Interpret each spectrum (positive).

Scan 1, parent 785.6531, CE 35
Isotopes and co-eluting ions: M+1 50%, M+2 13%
peaks = [(86.0963, 5, "C5H12N+"), (124.9997, 6, "C2H6O4P+"), (184.0732, 100, "C5H15NO4P+"), (785.6530, 4, "C45H90N2O6P+ (precursor)")]
Assignment: Lipid SM 40:2;O2 (C45H89N2O6P, [M+H]+); chains and positions are not fixed. (p = 0.97). RT 502 s.

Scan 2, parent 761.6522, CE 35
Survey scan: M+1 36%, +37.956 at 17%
peaks = [(86.0962, 5, "C5H12N+"), (124.9995, 6, "C2H6O4P+"), (184.0731, 100, "C5H15NO4P+"), (488.3465, 2), (761.6544, 6, "C43H90N2O6P+ (precursor)")]
Assignment: sphingomyelin; SM 38:0;O2; C43H89N2O6P; [M+H]+. RT 512 s.

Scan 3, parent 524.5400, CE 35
peaks = [(71.0853, 7, "C5H11+"), (71.9067, 2), (73.0281, 3), (73.0645, 3), (80.0541, 3), (83.0853, 3), (85.1010, 6, "C6H13+"), (87.0437, 6, "C4H7O2+"), (89.0594, 32), (97.1009, 3), (117.0909, 4), (133.0856, 15), (177.1118, 8), (201.1223, 3), (256.2631, 27, "C16H34NO+"), (268.2996, 100, "C18H38N+"), (283.1748, 8), (286.3104, 9, "C18H40NO+"), (293.7527, 3), (327.2010, 3), (387.0745, 3), (506.5294, 35, "C34H68NO+ loss of H2O"), (507.4280, 3), (524.5396, 30, "C34H70NO2+ (precursor)")]
Assignment: Ion C34H70NO2+, likely [M+H]+ of C34H69NO2; structure open. (p = 0.93). RT 508 s.
Possible structures for C34H69NO2 [M+H]+ (probability): 0.30 N-[(2S,3R)-3-hydroxyoctadecan-2-yl]hexadecanamide, CCCCCCCCCCCCCCCC(=O)NC(C)C(O)CCCCCCCCCCCCCCC; 0.70 other

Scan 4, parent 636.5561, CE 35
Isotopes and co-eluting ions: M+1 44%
peaks = [(79.0540, 2), (81.0696, 10, "C6H9+"), (83.0853, 6, "C6H11+"), (93.0695, 3), (95.0852, 11, "C7H11+"), (97.1009, 3), (107.0852, 3), (109.1009, 6, "C8H13+"), (121.1008, 5, "C9H13+"), (123.1165, 3), (135.1165, 4), (149.1321, 2), (245.2259, 3), (263.2367, 4, "C18H31O+"), (265.2522, 4), (337.2735, 44, "C21H37O3+"), (339.2893, 52, "C21H39O3+"), (601.5186, 100, "C39H69O4+ loss of H2O + NH3"), (619.5287, 3)]
Assignment: DG 18:1_18:2, C39H70O5, [M+NH4]+; diacylglycerol by its class-specific fragments. RT 514 s.

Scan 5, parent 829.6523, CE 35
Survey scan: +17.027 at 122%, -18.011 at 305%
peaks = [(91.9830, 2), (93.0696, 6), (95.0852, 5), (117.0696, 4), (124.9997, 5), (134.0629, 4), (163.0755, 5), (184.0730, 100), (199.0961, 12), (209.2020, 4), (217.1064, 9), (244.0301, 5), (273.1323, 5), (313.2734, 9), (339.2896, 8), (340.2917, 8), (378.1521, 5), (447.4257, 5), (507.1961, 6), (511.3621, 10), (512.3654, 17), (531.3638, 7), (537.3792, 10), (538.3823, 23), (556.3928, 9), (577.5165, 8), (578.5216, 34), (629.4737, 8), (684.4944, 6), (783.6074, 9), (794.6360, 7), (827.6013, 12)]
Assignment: No annotation. RT 483 s.

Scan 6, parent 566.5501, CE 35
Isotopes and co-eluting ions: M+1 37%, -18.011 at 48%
peaks = [(82.0650, 3), (236.2372, 6, "C16H30N+"), (252.2684, 9, "C17H34N+"), (264.2684, 100, "C18H34N+"), (282.2790, 14, "C18H36NO+"), (518.5292, 3), (530.5296, 5, "C36H68NO+ loss of 2 H2O"), (548.5402, 23, "C36H70NO2+ loss of H2O")]
Assignment: Cer 18:1;O2/18:0, C36H71NO3, [M+H]+; ceramide by its class-specific fragments. RT 515 s.

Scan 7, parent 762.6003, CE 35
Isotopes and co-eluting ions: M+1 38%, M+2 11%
peaks = [(86.0963, 6, "C5H12N+"), (124.9996, 6, "C2H6O4P+"), (184.0732, 100, "C5H15NO4P+"), (465.3580, 2), (762.6004, 20, "C42H85NO8P+ (precursor)")]
Assignment: PC 34:0, C42H84NO8P, [M+H]+; phosphatidylcholine by its class-specific fragments. RT 492 s.

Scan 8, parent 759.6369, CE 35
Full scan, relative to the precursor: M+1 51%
peaks = [(86.0962, 5, "C5H12N+"), (124.9996, 5, "C2H6O4P+"), (184.0731, 100, "C5H15NO4P+"), (759.6389, 5, "C43H88N2O6P+ (precursor)")]
Assignment: Ion C43H88N2O6P+, likely [M+H]+ of C43H87N2O6P; structure open. Class: Sphingolipids. (p = 0.98). RT 497 s.

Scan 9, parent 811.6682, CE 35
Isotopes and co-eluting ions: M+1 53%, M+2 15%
peaks = [(124.9996, 7, "C2H6O4P+"), (184.0731, 100, "C5H15NO4P+"), (811.6706, 3, "C47H92N2O6P+ (precursor)")]
Assignment: Ion C47H92N2O6P+, likely [M+H]+ of C47H91N2O6P; structure open. Class: Sphingolipids. (p = 0.95). RT 501 s.

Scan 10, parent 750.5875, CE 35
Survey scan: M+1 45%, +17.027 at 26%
peaks = [(87.0436, 8, "C4H7O2+"), (93.0694, 3), (95.0850, 12, "C7H11+"), (97.1009, 2), (107.0850, 2), (109.1006, 5, "C8H13+"), (115.0385, 6, "C5H7O3+"), (119.0850, 2), (121.1006, 5, "C9H13+"), (123.1163, 3), (135.1163, 4, "C10H15+"), (189.0750, 4), (245.2258, 4), (247.2418, 2), (263.2362, 7, "C18H31O+"), (265.2525, 4), (337.2731, 20, "C21H37O3+"), (339.2891, 25, "C21H39O3+"), (451.3054, 55, "C26H43O6+"), (451.3418, 2), (453.3210, 68, "C26H45O6+"), (575.5026, 4, "C37H67O4+"), (601.5186, 100, "C39H69O4+"), (619.5297, 2), (715.5500, 3)]
Assignment: Composition C44H80NO8+; not identified further. Class: Glycerolipids. (p = 0.99). RT 490 s.

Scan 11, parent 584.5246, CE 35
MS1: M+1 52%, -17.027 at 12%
peaks = [(81.0697, 7, "C6H9+"), (83.0853, 6, "C6H11+"), (85.1010, 4, "C6H13+"), (87.0439, 2), (89.0595, 16), (93.0698, 2), (95.0853, 9, "C7H11+"), (97.1010, 5, "C7H13+"), (103.0387, 5, "C4H7O3+"), (109.1010, 5, "C8H13+"), (121.1011, 3), (123.1167, 3), (133.0857, 12), (135.1167, 3), (177.1120, 6), (241.2160, 6, "C15H29O2+"), (285.2422, 37, "C17H33O3+"), (311.2579, 24, "C19H35O3+"), (313.2735, 27, "C19H37O3+"), (339.2896, 31, "C21H39O3+"), (371.2282, 15), (385.2074, 4), (549.4877, 100, "C35H65O4+ loss of H2O + NH3")]
Assignment: Lipid: DG 32:1 (C35H66O5, [M+NH4]+). Only the total of carbons and double bonds is known. RT 504 s.

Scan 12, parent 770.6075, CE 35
peaks = [(85.1010, 6, "C6H13+"), (86.0962, 5, "C5H12N+"), (87.0438, 27, "C4H7O2+"), (87.0462, 4), (89.0594, 81), (90.0628, 9), (95.0852, 6, "C7H11+"), (97.1008, 7, "C7H13+"), (98.0091, 4), (102.0675, 5), (111.0131, 4), (111.0928, 4), (114.9038, 5), (117.0908, 10, "C6H13O2+"), (117.9806, 4), (133.0856, 75), (134.0888, 10), (148.0550, 5), (177.1118, 36), (184.0729, 100, "C5H15NO4P+"), (199.1252, 7), (221.1378, 14), (241.1633, 6), (302.3657, 8), (341.3420, 9), (770.6049, 23, "C44H85NO7P+ (precursor)")]
Assignment: [M+H]+ of PC O-36:3, C44H84NO7P (rule-based lipid annotation). RT 479 s.

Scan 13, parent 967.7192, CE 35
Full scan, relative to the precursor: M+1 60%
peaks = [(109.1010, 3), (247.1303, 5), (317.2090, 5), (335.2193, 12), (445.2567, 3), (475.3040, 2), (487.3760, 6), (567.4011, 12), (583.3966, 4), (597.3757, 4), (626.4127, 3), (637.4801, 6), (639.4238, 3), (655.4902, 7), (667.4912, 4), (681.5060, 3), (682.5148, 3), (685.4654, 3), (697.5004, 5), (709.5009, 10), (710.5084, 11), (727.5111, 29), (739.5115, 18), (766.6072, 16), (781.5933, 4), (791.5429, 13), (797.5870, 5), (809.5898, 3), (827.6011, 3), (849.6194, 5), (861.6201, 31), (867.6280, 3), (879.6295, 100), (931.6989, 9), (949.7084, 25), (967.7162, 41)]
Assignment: No annotation. RT 480 s.

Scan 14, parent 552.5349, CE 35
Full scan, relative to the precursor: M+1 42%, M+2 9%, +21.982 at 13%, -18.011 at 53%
peaks = [(82.0650, 4), (250.2527, 15, "C17H32N+"), (252.2684, 9, "C17H34N+"), (264.2683, 100, "C18H34N+"), (278.2839, 2), (282.2790, 11, "C18H36NO+"), (504.5142, 3), (516.5139, 6, "C35H66NO+ loss of 2 H2O"), (534.5242, 25, "C35H68NO2+ loss of H2O")]
Assignment: [M+H]+ of Cer 18:1;O2/17:0, C35H69NO3 (rule-based lipid annotation). RT 491 s.

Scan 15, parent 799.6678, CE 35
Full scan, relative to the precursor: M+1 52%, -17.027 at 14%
peaks = [(86.0962, 6, "C5H12N+"), (124.9996, 6, "C2H6O4P+"), (184.0731, 100, "C5H15NO4P+"), (799.6701, 5, "C46H92N2O6P+ (precursor)")]
Assignment: Lipid SM 41:2;O2 (C46H91N2O6P, [M+H]+); chains and positions are not fixed. (p = 0.97). RT 516 s.

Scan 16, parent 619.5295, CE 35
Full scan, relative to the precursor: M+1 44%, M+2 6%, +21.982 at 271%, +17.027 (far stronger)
peaks = [(79.0540, 4, "C6H7+"), (81.0696, 21, "C6H9+"), (83.0852, 9, "C6H11+"), (93.0696, 5, "C7H9+"), (95.0852, 21, "C7H11+"), (97.1010, 8, "C7H13+"), (99.0803, 2), (107.0855, 4, "C8H11+"), (109.1009, 13, "C8H13+"), (119.0851, 4, "C9H11+"), (121.1009, 10, "C9H13+"), (123.1165, 6, "C9H15+"), (131.0855, 2), (133.1008, 5, "C10H13+"), (135.1164, 6, "C10H15+"), (137.1323, 3), (147.1165, 4, "C11H15+"), (149.1322, 5, "C11H17+"), (151.1484, 2), (161.1319, 3), (236.2367, 2), (245.2259, 3), (262.2516, 3), (263.2371, 5, "C18H31O+"), (265.2518, 3), (277.2530, 2), (337.2737, 18, "C21H37O3+"), (339.2893, 21, "C21H39O3+"), (341.3049, 2), (347.1835, 2), (509.4661, 2), (527.4821, 21, "C36H63O2+ loss of C3H8O3"), (545.4940, 9), (601.5186, 100, "C39H69O4+ loss of H2O"), (601.5680, 3), (619.5297, 65, "C39H71O5+ (precursor)")]
Assignment: Composition C39H71O5+; not identified further. (p = 0.96). RT 516 s.

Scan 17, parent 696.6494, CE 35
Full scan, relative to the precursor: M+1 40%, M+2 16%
peaks = [(311.2942, 100, "C20H39O2+"), (696.6498, 56, "C43H86NO5+ (precursor)")]
Assignment: Composition C43H86NO5+; not identified further. (p = 0.97). RT 515 s.
Possible structures (probability): 0.33 2-hydroxyethyl-methyl-bis(2-octadecanoyloxyethyl)azanium, CCCCCCCCCCCCCCCCCC(=O)OCC[N+](C)(CCO)CCOC(=O)CCCCCCCCCCCCCCCCC as [M]+; 0.04 CCCCCCCCCCCCCCCCCC(=O)OCCN(CCCO)CCOC(=O)CCCCCCCCCCCCCCCCC as [M+H]+; 0.63 other

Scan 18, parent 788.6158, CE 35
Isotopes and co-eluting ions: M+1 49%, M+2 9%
peaks = [(86.0963, 5, "C5H12N+"), (124.9996, 5, "C2H6O4P+"), (184.0732, 100, "C5H15NO4P+"), (788.6163, 21, "C44H87NO8P+ (precursor)")]
Assignment: Fragments are those of a phosphatidylcholine. Mass fits PC 36:1, C44H86NO8P, as [M+H]+. RT 494 s.

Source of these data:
Organism: Homo sapiens
Mass spectrometer: Obitrap ID-X Tribrid
Time: 2-10 days (fresh, pre-placement)
Decomposition stage: Fresh
Method: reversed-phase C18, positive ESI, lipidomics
Material: tibial bone
Clinical group: deceased body donor
Project: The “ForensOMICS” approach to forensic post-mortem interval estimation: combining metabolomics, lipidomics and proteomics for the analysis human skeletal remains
